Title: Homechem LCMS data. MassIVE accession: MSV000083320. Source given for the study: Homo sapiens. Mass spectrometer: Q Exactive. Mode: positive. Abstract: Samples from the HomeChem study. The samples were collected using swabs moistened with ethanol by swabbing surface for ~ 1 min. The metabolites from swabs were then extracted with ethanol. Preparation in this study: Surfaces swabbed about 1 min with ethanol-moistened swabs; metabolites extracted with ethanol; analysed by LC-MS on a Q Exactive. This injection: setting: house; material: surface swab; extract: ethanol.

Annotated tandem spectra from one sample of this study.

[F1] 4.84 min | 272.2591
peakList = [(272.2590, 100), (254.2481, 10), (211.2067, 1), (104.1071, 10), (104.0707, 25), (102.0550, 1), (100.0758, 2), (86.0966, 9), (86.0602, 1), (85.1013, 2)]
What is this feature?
C16H34NO2+; most likely C16H33NO2 as [M+H]+. No structure assigned.
Assigned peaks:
- 272.2590 C16H34NO2+ precursor
- 254.2481 C16H32NO+ loss of H2O
- 211.2067 C14H27O+ loss of C2H7NO
- 104.1071 C5H14NO+
- 104.0707 C4H10NO2+
- 100.0758 C5H10NO+
- 86.0966 C5H12N+
- 85.1013 C6H13+

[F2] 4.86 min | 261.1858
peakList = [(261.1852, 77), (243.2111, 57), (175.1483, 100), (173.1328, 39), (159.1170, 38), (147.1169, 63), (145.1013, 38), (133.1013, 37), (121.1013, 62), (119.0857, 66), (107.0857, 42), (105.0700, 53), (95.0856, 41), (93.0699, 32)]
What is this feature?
Ion formula C17H25O2+; adduct and structure open.
Assigned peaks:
- 261.1852 C17H25O2+ precursor
- 175.1483 C13H19+ loss of C4H6O2
- 173.1328 C13H17+ loss of C4H8O2
- 159.1170 C12H15+
- 147.1169 C11H15+
- 145.1013 C11H13+
- 133.1013 C10H13+
- 121.1013 C9H13+
- 119.0857 C9H11+
- 107.0857 C8H11+
- 105.0700 C8H9+
- 95.0856 C7H11+
- 93.0699 C7H9+

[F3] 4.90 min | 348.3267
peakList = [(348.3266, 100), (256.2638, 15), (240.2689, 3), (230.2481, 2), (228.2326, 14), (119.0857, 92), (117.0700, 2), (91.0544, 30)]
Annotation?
Ion formula C23H42NO+; adduct and structure open. Likely class: Benzene and substituted derivatives.
Assigned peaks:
- 348.3266 C23H42NO+ precursor
- 256.2638 C16H34NO+ loss of C7H8
- 228.2326 C14H30NO+
- 119.0857 C9H11+
- 91.0544 C7H7+
